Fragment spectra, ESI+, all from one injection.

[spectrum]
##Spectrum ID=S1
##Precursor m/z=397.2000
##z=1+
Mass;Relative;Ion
119.0858;1.000;C9H11+
135.0806;0.180;C9H11O+
133.0650;0.106;C9H9O+
107.0857;0.104;C8H11+
101.0235;0.062;C4H5O3+
83.0495;0.059;C5H7O+
379.3139;0.058;
263.1281;0.057;C15H19O4+
207.1023;0.055;C12H15O3+
120.0890;0.054;
69.0340;0.054;C4H5O+
95.0494;0.042;C6H7O+
89.0599;0.040;
111.0443;0.035;
Result: The ion is C24H29O5+. Retention time: 5.4 min.
Ranked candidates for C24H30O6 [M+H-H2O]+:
  0.21 Dimethyldibenzylidene sorbitol, Cc1ccc(C2OC3COC(c4ccc(C)c(C)c4)OC3C(C(O)CO)O2)cc1C
  0.07 Cc1ccc(C)c(C2OC3COC(c4cc(C)ccc4C)OC3C(C(O)CO)O2)c1
  0.72 other

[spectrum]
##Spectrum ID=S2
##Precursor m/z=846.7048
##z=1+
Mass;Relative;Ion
87.0443;1.000;C4H7O2+
282.2793;0.914;C18H36NO+
60.0450;0.903;C2H6NO+
666.6393;0.594;C42H84NO4+
264.2687;0.524;C18H34N+
59.0498;0.356;C3H7O+
300.2888;0.299;C18H38NO2+
667.6412;0.126;
684.6498;0.114;C42H86NO5+
265.2529;0.113;C18H33O+
648.6309;0.105;C42H82NO3+
86.0604;0.094;C4H8NO+
252.2689;0.090;C17H34N+
95.0859;0.085;C7H11+
83.0859;0.055;C6H11+
57.0341;0.054;C3H5O+
310.3094;0.050;C20H40NO+
121.1014;0.049;C9H13+
67.0548;0.047;C5H7+
283.2846;0.045;
57.0707;0.045;C4H9+
384.3840;0.044;C24H50NO2+
Result: Likely formula C48H95NO10 ([M+H]+, ion C48H96NO10+). Retention time: 6.7 min.

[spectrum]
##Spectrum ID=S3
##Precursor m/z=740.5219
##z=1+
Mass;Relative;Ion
313.2734;1.000;C19H37O3+
599.5045;0.901;C39H67O4+
95.0857;0.433;C7H11+
57.0705;0.392;C4H9+
71.0860;0.343;C5H11+
81.0702;0.321;C6H9+
91.0544;0.311;C7H7+
59.0497;0.283;C3H7O+
67.0547;0.256;C5H7+
109.1013;0.226;C8H13+
119.0856;0.223;C9H11+
105.0699;0.210;C8H9+
93.0701;0.202;C7H9+
83.0858;0.198;C6H11+
85.1015;0.197;C6H13+
79.0545;0.180;C6H7+
69.0703;0.173;C5H9+
133.1013;0.161;C10H13+
203.1800;0.132;C15H23+
600.5078;0.129;
123.1172;0.112;C9H15+
97.1014;0.100;C7H13+
Result: Fragments are those of a phosphatidylethanolamine. Mass fits PE 36:4, C41H74NO8P, as [M+H]+. Retention time: 5.7 min.

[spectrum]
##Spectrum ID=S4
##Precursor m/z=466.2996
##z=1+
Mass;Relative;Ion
126.0222;1.000;C2H8NO3S+
466.3002;0.588;C26H44NO4S+ (precursor)
323.2735;0.233;C24H35+
95.0859;0.221;C7H11+
341.2844;0.215;C24H37O+
149.1328;0.208;C11H17+
135.1175;0.163;C10H15+
81.0704;0.156;C6H9+
177.1281;0.146;C12H17O+
163.1488;0.076;C12H19+
121.1013;0.075;C9H13+
159.1175;0.074;C12H15+
208.0645;0.073;C7H14NO4S+
147.1172;0.072;C11H15+
161.1327;0.062;C12H17+
107.0859;0.055;C8H11+
133.1014;0.054;C10H13+
173.1332;0.050;C13H17+
222.0800;0.047;C8H16NO4S+
175.1477;0.046;C13H19+
213.1643;0.045;C16H21+
187.1486;0.043;C14H19+
Result: The ion is C26H44NO4S+. Retention time: 5.1 min.

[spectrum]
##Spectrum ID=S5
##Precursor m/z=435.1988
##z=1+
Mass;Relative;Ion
259.1673;1.000;C15H24NaO2+
199.0218;0.596;C6H8NaO6+
181.0113;0.133;C6H6NaO5+
260.1723;0.065;
93.0701;0.024;
217.0334;0.023;
95.0858;0.023;
85.0652;0.021;
149.0948;0.021;
251.0578;0.020;
107.0863;0.020;
259.8499;0.020;
Result: Likely formula C21H32O8 ([M+Na]+, ion C21H32NaO8+). Retention time: 4.8 min.

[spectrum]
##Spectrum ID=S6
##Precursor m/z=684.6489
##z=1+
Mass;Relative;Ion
60.0449;1.000;C2H6NO+
282.2795;0.872;C18H36NO+
87.0442;0.620;C4H7O2+
666.6437;0.494;C42H84NO4+ loss of H2O
264.2682;0.485;C18H34N+
59.0496;0.458;C3H7O+
57.0340;0.366;C3H5O+
300.2892;0.345;C18H38NO2+
86.0602;0.104;C4H8NO+
265.2521;0.103;C18H33O+
97.1010;0.094;C7H13+
157.1225;0.076;C9H17O2+
81.0702;0.076;C6H9+
649.6279;0.075;
283.2816;0.070;
117.0911;0.069;C6H13O2+
67.0546;0.065;C5H7+
252.2694;0.064;C17H34N+
83.0854;0.061;C6H11+
359.0312;0.058;
95.0858;0.054;C7H11+
282.8113;0.054;
Result: Likely formula C42H85NO5 ([M+H]+, ion C42H86NO5+). Likely class: Sphingolipids. Retention time: 6.1 min.

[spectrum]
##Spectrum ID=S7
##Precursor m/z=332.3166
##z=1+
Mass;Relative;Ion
332.3163;1.000;C19H42NO3+ (precursor)
284.2949;0.373;C18H38NO+ loss of CH4O2
88.0759;0.109;C4H10NO+
122.0811;0.078;C4H12NO3+
74.0605;0.070;C3H8NO+
58.0657;0.052;C3H8N+
56.0500;0.047;C3H6N+
91.0544;0.043;C7H7+
71.0859;0.038;C5H11+
118.0862;0.036;C5H12NO2+
57.0705;0.036;C4H9+
109.1017;0.015;C8H13+
314.3052;0.013;
121.1007;0.013;
69.0702;0.012;
149.0600;0.011;
81.0701;0.011;
131.0844;0.011;
285.2967;0.011;
268.8727;0.010;
149.1310;0.010;
123.1175;0.010;
Result: Tentative composition C19H42NO3+. Retention time: 5.1 min.

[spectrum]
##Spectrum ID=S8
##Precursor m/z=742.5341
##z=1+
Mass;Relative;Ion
601.5190;1.000;C39H69O4+
81.0702;0.505;C6H9+
95.0857;0.397;C7H11+
67.0547;0.380;C5H7+
109.1013;0.282;C8H13+
59.0497;0.227;C3H7O+
83.0858;0.194;C6H11+
121.1015;0.186;C9H13+
69.0703;0.185;C5H9+
602.5178;0.148;C38H68NO4+
135.1170;0.133;C10H15+
97.1014;0.125;C7H13+
93.0699;0.116;C7H9+
57.0704;0.115;C4H9+
123.1166;0.115;C9H15+
107.0855;0.114;C8H11+
111.1168;0.106;C8H15+
55.0548;0.104;C4H7+
133.1016;0.102;C10H13+
79.0545;0.098;C6H7+
57.0341;0.097;C3H5O+
600.5089;0.096;
Result: Likely formula C41H76NO8P ([M+H]+, ion C41H77NO8P+). Likely class: Glycerophospholipids. Retention time: 7.7 min.

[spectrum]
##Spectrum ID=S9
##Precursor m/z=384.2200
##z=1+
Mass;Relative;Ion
162.0225;1.000;C5H8NO3S+
81.0702;0.344;C6H9+
74.0063;0.311;C2H4NS+
95.0858;0.233;C7H11+
120.0117;0.205;C3H6NO2S+
109.1016;0.192;C8H13+
121.1014;0.186;C9H13+
138.0222;0.163;C3H8NO3S+
69.0704;0.150;C5H9+
149.1328;0.147;C11H17+
180.0335;0.110;C5H10NO4S+
135.1167;0.090;C10H15+
107.0856;0.090;C8H11+
123.1173;0.088;C9H15+
59.0498;0.084;C3H7O+
93.0700;0.082;C7H9+
162.1128;0.074;C7H16NO3+
120.9957;0.066;C3H5O3S+
67.0548;0.058;C5H7+
83.0860;0.029;
116.0167;0.029;
92.0166;0.026;
Result: Likely formula C20H33NO4S ([M+H]+, ion C20H34NO4S+). Retention time: 4.8 min.

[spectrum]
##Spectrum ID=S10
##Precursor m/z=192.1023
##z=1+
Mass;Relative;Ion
146.0967;1.000;C10H12N+ loss of CH2O2
128.1072;0.287;
120.0810;0.284;C8H10N+ loss of C3H4O2
192.1019;0.208;C11H14NO2+ (precursor)
146.0603;0.167;C9H8NO+ loss of C2H6O
149.0824;0.088;
105.0702;0.077;C8H9+ loss of C3H5NO2
129.0699;0.046;C10H9+ loss of CH5NO2
108.9045;0.041;
147.1001;0.033;
118.0653;0.033;C8H8N+ loss of C3H6O2
133.0649;0.033;
103.0545;0.032;C8H7+ loss of C3H7NO2
Result: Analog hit: 2-Hydroxy-N-phenylpropanamide | CC(O)C(=O)Nc1ccccc1 | [M+H]+ | delta +26.0157 | +C2H2. Formula C11H13NO2, [M+H]+. Treat the relationship as a lead only. Retention time: 7.2 min.

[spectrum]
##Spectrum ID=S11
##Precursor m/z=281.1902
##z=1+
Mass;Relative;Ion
281.1901;1.000;C20H25O+ (precursor)
147.1171;0.472;C11H15+
173.0965;0.314;C12H13O+
199.1484;0.181;C15H19+ loss of C5H6O
105.0701;0.154;C8H9+
133.0650;0.116;C9H9O+
147.0807;0.085;C10H11O+
119.0857;0.070;C9H11+
121.0649;0.067;C8H9O+
109.1014;0.067;C8H13+
107.0857;0.066;C8H11+
199.1121;0.060;C14H15O+ loss of C6H10
95.0492;0.058;C6H7O+
81.0702;0.050;C6H9+
91.0544;0.048;C7H7+
131.0494;0.048;C9H7O+
95.0857;0.048;C7H11+
93.0700;0.041;C7H9+
253.1593;0.041;C18H21O+ loss of C2H4
187.1122;0.039;C13H15O+ loss of C7H10
263.1821;0.036;
159.0808;0.035;C11H11O+
Result: The ion is C20H25O+. Retention time: 4.6 min.

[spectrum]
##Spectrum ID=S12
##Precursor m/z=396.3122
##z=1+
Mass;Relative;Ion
85.0287;1.000;C4H5O2+
396.3119;0.550;C23H42NO4+ (precursor)
60.0814;0.165;C3H10N+
69.0704;0.077;C5H9+
99.0444;0.051;C5H7O2+
95.0860;0.051;C7H11+
379.3115;0.048;
81.0701;0.044;C6H9+
144.1021;0.040;C7H14NO2+
55.0548;0.039;
109.1014;0.038;
67.0547;0.034;
83.0859;0.031;
121.1012;0.030;
119.0858;0.027;
217.1954;0.027;
89.0598;0.027;
71.0858;0.025;
57.0705;0.024;
97.1013;0.024;
85.1014;0.024;
86.0319;0.024;
Result: The ion is C23H42NO4+. Likely class: Fatty Acyls. Retention time: 5.0 min.

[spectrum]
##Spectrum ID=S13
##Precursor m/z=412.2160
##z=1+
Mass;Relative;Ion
122.0273;1.000;C3H8NO2S+
164.0378;0.384;C5H10NO3S+
76.0219;0.133;C2H6NS+
119.0859;0.124;C9H11+
118.0321;0.121;C4H8NOS+
189.1638;0.117;C14H21+
81.0703;0.104;C6H9+
130.0501;0.086;C5H8NO3+
93.0703;0.081;C7H9+
109.1014;0.077;C8H13+
133.1016;0.070;C10H13+
147.1175;0.070;C11H15+
105.0701;0.068;C8H9+
91.0547;0.067;C7H7+
147.0807;0.065;C10H11O+
67.0547;0.063;C5H7+
121.1013;0.063;C9H13+
146.0272;0.041;C5H8NO2S+
95.0857;0.036;
69.0705;0.036;
79.0546;0.036;
107.0860;0.034;
Result: Likely formula C21H33NO5S ([M+H]+, ion C21H34NO5S+). Retention time: 4.9 min.
Ranked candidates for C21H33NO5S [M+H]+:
  0.14 CCCCCCCC=CC=CC=CC(CC(=O)O)SCC(NC(C)=O)C(=O)O (in silico)
  0.03 CCCCCC=CC=CC=CC(CCCC(=O)O)SCC(NC(C)=O)C(=O)O (in silico)
  0.83 other

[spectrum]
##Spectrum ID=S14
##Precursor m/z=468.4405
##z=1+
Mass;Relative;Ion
468.4416;1.000;C29H58NO3+ (precursor)
368.3530;0.604;C23H46NO2+
311.2949;0.376;C20H39O2+
102.0917;0.187;C5H12NO+
62.0606;0.168;C2H8NO+
73.0288;0.168;C3H5O2+
133.0860;0.161;
90.9769;0.142;
89.0599;0.130;
85.1014;0.115;C6H13+
71.0860;0.107;C5H11+
57.0704;0.103;C4H9+
87.0443;0.098;C4H7O2+
328.3217;0.096;C20H42NO2+
81.0703;0.046;C6H9+
64.9780;0.038;
84.0811;0.036;C5H10N+
123.1169;0.031;C9H15+
85.0652;0.029;C5H9O+
329.3273;0.027;
83.0858;0.024;
192.2347;0.023;
Result: Likely formula C29H57NO3 ([M+H]+, ion C29H58NO3+). Retention time: 6.7 min.
Ranked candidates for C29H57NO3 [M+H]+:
  0.50 CCCCCCCCCCCCCCCCCC(=O)OCCN1C(C)(C)CC(O)CC1(C)C
  0.50 other

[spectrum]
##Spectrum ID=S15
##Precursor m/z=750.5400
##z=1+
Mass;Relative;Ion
361.2744;1.000;C23H37O3+
81.0702;0.548;C6H9+
67.0547;0.526;C5H7+
95.0856;0.505;C7H11+
390.2764;0.460;C20H41NO4P+
91.0544;0.455;C7H7+
93.0701;0.429;C7H9+
119.0856;0.429;C9H11+
79.0545;0.391;C6H7+
105.0700;0.292;C8H9+
107.0857;0.263;C8H11+
121.1014;0.261;C9H13+
57.0705;0.253;C4H9+
387.2896;0.252;C25H39O3+
131.0856;0.226;C10H11+
109.1012;0.208;C8H13+
133.1014;0.208;C10H13+
69.0703;0.204;C5H9+
203.1797;0.194;C15H23+
57.0340;0.192;C3H5O+
292.2989;0.179;C20H38N+
59.0497;0.177;C3H7O+
Result: The ion is C43H77NO7P+. Likely class: Glycerophospholipids. Retention time: 7.7 min.

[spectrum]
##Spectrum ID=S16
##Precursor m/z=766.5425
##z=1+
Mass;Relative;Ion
184.0737;1.000;C5H15NO4P+
625.5198;0.922;C41H69O4+
339.2900;0.836;C21H39O3+
95.0857;0.623;C7H11+
81.0702;0.603;C6H9+
67.0547;0.437;C5H7+
69.0703;0.428;C5H9+
83.0858;0.381;C6H11+
91.0545;0.374;C7H7+
119.0859;0.302;C9H11+
79.0545;0.295;C6H7+
121.1012;0.282;C9H13+
93.0701;0.278;C7H9+
105.0700;0.249;C8H9+
109.1014;0.240;C8H13+
133.1017;0.214;C10H13+
131.0860;0.200;C10H11+
97.1014;0.198;C7H13+
107.0857;0.184;C8H11+
55.0549;0.172;C4H7+
626.5211;0.169;
135.1171;0.167;C10H15+
Result: The ion is C43H77NO8P+. Retention time: 5.5 min.

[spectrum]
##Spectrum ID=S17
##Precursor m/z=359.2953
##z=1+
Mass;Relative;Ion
81.0703;1.000;C6H9+
95.0856;0.996;C7H11+
85.0287;0.770;C4H5O2+
359.2952;0.646;C24H39O2+ (precursor)
130.0502;0.598;
149.1328;0.562;C11H17+
135.1168;0.515;C10H15+
121.1016;0.485;C9H13+
109.1015;0.473;C8H13+
122.0272;0.460;
163.1487;0.291;C12H19+
93.0701;0.276;C7H9+
123.1171;0.260;C9H15+
107.0860;0.246;C8H11+
69.0703;0.244;C5H9+
67.0548;0.239;C5H7+
164.0382;0.225;
83.0860;0.218;C6H11+
133.1013;0.131;C10H13+
161.1322;0.128;C12H17+
181.1224;0.116;C11H17O2+
249.1842;0.110;C16H25O2+
Result: The ion is C24H39O2+. Likely class: Steroids and steroid derivatives. Retention time: 4.8 min.

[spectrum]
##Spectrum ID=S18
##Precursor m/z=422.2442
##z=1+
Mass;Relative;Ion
422.2451;1.000;C25H32N3O3+ (precursor)
297.1597;0.574;C18H21N2O2+
237.1390;0.485;C16H17N2+
166.0867;0.279;C9H12NO2+
279.1494;0.270;C18H19N2O+
404.2322;0.211;C25H30N3O2+ loss of H2O
295.1437;0.209;C18H19N2O2+
362.2229;0.206;C23H28N3O+ loss of C2H4O2
376.2601;0.191;
126.0914;0.146;C7H12NO+
83.0857;0.132;C6H11+
377.2646;0.075;
224.1310;0.063;C15H16N2+•
296.1483;0.059;
217.0325;0.058;
55.0548;0.050;C4H7+
168.1019;0.047;C9H14NO2+
81.0700;0.044;C6H9+
245.1878;0.025;C12H25N2O3+
109.1013;0.024;C8H13+
223.1231;0.024;C15H15N2+
130.0651;0.024;C9H8N+
Result: The ion is C25H32N3O3+. Retention time: 4.7 min.

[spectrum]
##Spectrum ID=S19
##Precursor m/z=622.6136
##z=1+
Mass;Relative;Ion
264.2685;1.000;C18H34N+
236.2377;0.176;C16H30N+
282.2789;0.135;C18H36NO+
252.2693;0.103;C17H34N+
265.2727;0.066;
250.2535;0.054;C17H32N+
87.0443;0.053;C4H7O2+
604.6041;0.046;C40H78NO2+ loss of H2O
82.0654;0.044;C5H8N+
59.0498;0.043;C3H7O+
Result: Head-group and chain ions give ceramide: Cer 18:1;O2/22:0, C40H79NO3, [M+H]+. Retention time: 6.4 min.

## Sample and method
Source: Homo sapiens
MS platform: Q Exactive
Material: urine
Extract: methanol
Clinical group: healthy
Method: C18 positive ESI, Q Exactive
Dataset: Amerindians UrbanizationGradient
MassIVE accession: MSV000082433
